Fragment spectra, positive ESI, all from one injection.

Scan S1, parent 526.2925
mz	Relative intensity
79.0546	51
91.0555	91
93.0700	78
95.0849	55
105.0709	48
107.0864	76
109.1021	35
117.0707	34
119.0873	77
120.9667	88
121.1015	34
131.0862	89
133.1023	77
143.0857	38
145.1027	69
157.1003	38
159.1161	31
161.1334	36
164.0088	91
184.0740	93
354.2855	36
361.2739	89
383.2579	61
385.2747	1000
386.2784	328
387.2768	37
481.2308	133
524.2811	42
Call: The ion is C27H45NO7P+. Elutes at 6.1 min.
Peak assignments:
- m/z 385.2747 C25H37O3+
- m/z 361.2739 C23H37O3+
- m/z 145.1027 C11H13+
- m/z 133.1023 C10H13+
- m/z 131.0862 C10H11+
- m/z 107.0864 C8H11+
- m/z 105.0709 C8H9+
- m/z 93.0700 C7H9+
- m/z 91.0555 C7H7+
- m/z 79.0546 C6H7+

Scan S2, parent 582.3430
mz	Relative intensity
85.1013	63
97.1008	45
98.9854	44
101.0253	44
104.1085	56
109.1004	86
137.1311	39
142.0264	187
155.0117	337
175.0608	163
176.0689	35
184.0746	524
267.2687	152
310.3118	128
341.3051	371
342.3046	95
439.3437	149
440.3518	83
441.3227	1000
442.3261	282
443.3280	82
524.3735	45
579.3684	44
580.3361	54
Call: The ion is C27H53NO10P+. Elutes at 7.1 min.
Peak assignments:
- m/z 441.3227 C25H45O6+
- m/z 439.3437 C26H47O5+
- m/z 341.3051 C21H41O3+
- m/z 310.3118 C20H40NO+
- m/z 267.2687 C18H35O+
- m/z 175.0608 C7H11O5+
- m/z 155.0117 C3H8O5P+
- m/z 142.0264 C2H9NO4P+
- m/z 98.9854 H4O4P+
- m/z 97.1008 C7H13+
- m/z 85.1013 C6H13+

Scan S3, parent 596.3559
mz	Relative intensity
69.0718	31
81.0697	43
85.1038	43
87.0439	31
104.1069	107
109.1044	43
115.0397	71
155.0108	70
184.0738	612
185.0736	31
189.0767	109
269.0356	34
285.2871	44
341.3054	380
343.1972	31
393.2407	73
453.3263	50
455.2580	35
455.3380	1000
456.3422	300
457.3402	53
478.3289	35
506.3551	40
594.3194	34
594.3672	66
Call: The ion is C28H55NO10P+. Elutes at 7.2 min.
Peak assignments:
- m/z 455.3380 C26H47O6+
- m/z 393.2407 C19H38O6P+
- m/z 341.3054 C21H41O3+
- m/z 189.0767 C8H13O5+
- m/z 155.0108 C3H8O5P+
- m/z 115.0397 C5H7O3+
- m/z 104.1069 C5H14NO+
- m/z 81.0697 C6H9+

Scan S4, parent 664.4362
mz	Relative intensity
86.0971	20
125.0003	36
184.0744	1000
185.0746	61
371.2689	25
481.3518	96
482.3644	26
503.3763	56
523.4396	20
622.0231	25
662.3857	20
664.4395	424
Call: The ion is best explained as C37H63NO7P+. Elutes at 7.6 min.

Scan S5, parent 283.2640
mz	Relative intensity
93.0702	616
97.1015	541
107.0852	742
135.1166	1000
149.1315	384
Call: Ion C18H35O2+, likely [M+H]+ of C18H34O2; structure open. Elutes at 8.4 min.
Peak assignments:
- m/z 135.1166 C10H15+
- m/z 107.0852 C8H11+
- m/z 97.1015 C7H13+
- m/z 93.0702 C7H9+

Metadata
Species: Mus musculus
Mass spectrometer: impact
Preparation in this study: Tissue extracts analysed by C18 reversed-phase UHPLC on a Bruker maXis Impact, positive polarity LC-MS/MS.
Treatment: Trichomonas colonization
Method: C18 RP-UHPLC positive maXis Impact
Material: uterus
Tags: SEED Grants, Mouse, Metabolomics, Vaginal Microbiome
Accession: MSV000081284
